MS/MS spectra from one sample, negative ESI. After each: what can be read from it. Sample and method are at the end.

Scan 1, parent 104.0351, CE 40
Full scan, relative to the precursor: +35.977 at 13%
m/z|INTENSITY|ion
60.0088|71|CH2NO2- (C2H4O lost)
72.0091|469|C2H2NO2- (CH4O lost)
74.0247|1000|C2H4NO2- (CH2O lost)
104.0352|420|C3H6NO3- (precursor)
ID: Likely formula C3H7NO3 ([M-H]-, ion C3H6NO3-). Confidence 0.97. Observed at 556 s.
Chance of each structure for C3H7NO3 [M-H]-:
SERINE, NC(CO)C(=O)O: 22%
2,3-dihydroxypropanamide, NC(=O)C(O)CO: 4%
other: 74%

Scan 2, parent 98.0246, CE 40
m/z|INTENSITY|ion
70.0298|97|C3H4NO- (CO lost)
78.9592|16|
79.9633|24|
79.9742|14|
80.9631|37|
98.0247|1000|C4H4NO2- (precursor)
ID: Composition C4H4NO2-; not identified further. Confidence 0.96. Observed at 556 s.

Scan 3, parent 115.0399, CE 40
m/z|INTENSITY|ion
58.9085|68|
71.0139|1000|C3H3O2- (C2H4O lost)
71.0502|296|C4H7O- (CO2 lost)
72.0171|158|
96.9267|71|
97.9313|328|
115.0403|230|C5H7O3- (precursor)
ID: Likely formula C5H8O3 ([M-H]-, ion C5H7O3-). Confidence 0.95. Observed at 557 s.
Chance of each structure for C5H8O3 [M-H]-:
Hydroxyethyl acrylate, C=CC(=O)OCCO: 27%
3-hydroxycyclobutane-1-carboxylic acid, O=C(O)C1CC(O)C1: 10%
3-ethenoxypropanoic acid, C=COCCC(=O)O: 8%
allyl lactate, C=COC(=O)C(C)O: 6%
4-methyloxetane-2-carboxylic acid, CC1CC(C(=O)O)O1: 5%
other: 44%

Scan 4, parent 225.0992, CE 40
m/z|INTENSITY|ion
58.0295|34|
62.9639|80|
67.0300|30|
81.0456|73|C4H5N2-
87.0561|37|
88.0402|70|C3H6NO2-
93.0455|77|C5H5N2-
110.0722|1000|C5H8N3-
127.0512|72|C5H7N2O2- (C4H6N2O lost)
137.0356|66|C6H5N2O2- (C3H8N2O lost)
154.0621|890|C6H8N3O2- (C3H5NO lost)
160.8923|32|
163.0986|85|C8H11N4- (CH2O3 lost)
181.1090|47|C8H13N4O- (CO2 lost)
206.9097|188|
225.0992|695|C9H13N4O3- (precursor)
ID: Likely formula C9H14N4O3 ([M-H]-, ion C9H13N4O3-). Likely class: Carboxylic acids and derivatives. Confidence 0.96. Observed at 557 s.
Chance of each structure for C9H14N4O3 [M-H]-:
Alanylhistidine, CC(N)C(=O)NC(Cc1cnc[nH]1)C(=O)O: 42%
Carnosine, NCCC(=O)NC(Cc1cnc[nH]1)C(=O)O: 34%
other: 24%

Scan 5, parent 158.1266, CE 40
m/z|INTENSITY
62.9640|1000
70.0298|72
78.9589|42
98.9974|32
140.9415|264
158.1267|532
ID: Not annotated. Observed at 559 s.

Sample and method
Acquired on: Thermo Q Exactive HF-X Orbitrap
Preparation in this study: Tissue (10 mg) extracted in 80% methanol with heavy-labelled internal standards; HILIC ZIC-pHILIC pH 9; Q Exactive HF-X, positive/negative polarity switching, full MS; pooled QC injected regularly.
This injection: run type: pooled QC; method: data-dependent MS/MS, negative mode; chromatography: HILIC; SeQuant ZIC- pHILIC (150 x 2.1mm,5um); material: Brain
Title: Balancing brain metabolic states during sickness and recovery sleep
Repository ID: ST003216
